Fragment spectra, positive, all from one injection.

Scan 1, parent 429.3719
149.0961 <8>[C10H13O+] 163.1102 <19> 165.0902 <84>[C10H13O2+] 166.0941 <7> 177.0895 <7>[C11H13O2+] 191.1050 <8>[C12H15O2+] 205.1225 <10>[C13H17O2+] 219.1342 <7> 411.3605 <7>[C29H47O+] 429.3717 <100>[precursor]
ID: The ion is C29H49O2+. Class: Prenol lipids. Estimated probability 0.99. It comes off at 9.3 min.

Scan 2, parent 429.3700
163.1109 <8>[C11H15O+] 165.0896 <52>[C10H13O2+] 166.0939 <7> 177.0902 <4>[C11H13O2+] 191.1045 <5> 205.1220 <8>[C13H17O2+] 219.1364 <4>[C14H19O2+] 303.2304 <3>[C20H31O2+] 411.3593 <3>[C29H47O+] 429.3713 <100>[precursor]
ID: The ion is C29H49O2+. Estimated probability 0.98. It comes off at 9.3 min.
Candidates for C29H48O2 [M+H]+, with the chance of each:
Cc1c(C)c2c(c(C)c1O)CCC(C)(C=CCC(C)CCCC(C)CCCC(C)C)O2 0.26
other 0.74

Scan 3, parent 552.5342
111.1168 <4>[C8H15+] 252.2668 <14>[C17H34N+] 270.2786 <22>[C17H36NO+] 288.2867 <9> 328.3201 <5>[C20H42NO2+] 516.5085 <10> 534.5220 <100>[C35H68NO2+] 535.5236 <29> 550.6288 <5> 552.5308 <24>[precursor]
ID: Ion C35H70NO3+, likely [M+H]+ of C35H69NO3; structure open. Class: Sphingolipids. Estimated probability 0.95. It comes off at 9.4 min.

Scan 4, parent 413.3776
85.1018 <3>[C6H13+] 97.0629 <10> 98.0680 <2> 109.0639 <17>[C7H9O+] 109.1029 <2> 123.0795 <2>[C8H11O+] 231.1745 <2>[C16H23O+] 395.3816 <2> 396.3708 <3> 413.3761 <100>[precursor]
ID: The ion is C29H49O+. Class: Steroids and steroid derivatives. Estimated probability 0.90. It comes off at 9.5 min.
Candidates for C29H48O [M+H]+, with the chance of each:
CC(C)CCCC(C)C1CCC2C3C(CCC12C)C1(C)CCC(=O)C=C1CC3(C)C 0.06
CCC1CC2=CC(=O)CCC2(C)C2CCC3(C)C(C(C)CCCC(C)C)CCC3C12 0.06
other 0.88

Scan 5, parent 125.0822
83.0610 <25>[C4H7N2+] 89.8650 <7> 107.0505 <12> 125.0826 <100>[precursor]
ID: Ion C5H9N4+, likely [M+H]+ of C5H8N4; structure open. Estimated probability 0.91. It comes off at 10.0 min.
Candidates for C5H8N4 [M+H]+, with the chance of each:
4-methylpyrazole-1-carboximidamide, Cc1cnn(C(=N)N)c1 0.06
2H-pyrimidine-1-carboximidamide, N=C(N)N1C=CC=NC1 0.03
3-methylpyrazole-1-carboximidamide, Cc1ccn(C(=N)N)n1 0.03
1-cyano-1-prop-2-enylguanidine, C=CCN(C#N)C(=N)N 0.03
other 0.85

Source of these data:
Source: Homo sapiens
Acquired on: maXis
Study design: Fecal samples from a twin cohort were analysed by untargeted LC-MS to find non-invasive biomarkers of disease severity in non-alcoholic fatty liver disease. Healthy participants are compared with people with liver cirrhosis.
Sample metadata: clinical group: healthy; extract: methanol-water (1:1); method: reverse phase C18, ESI positive, maXis II; material: feces
Data set: twin study
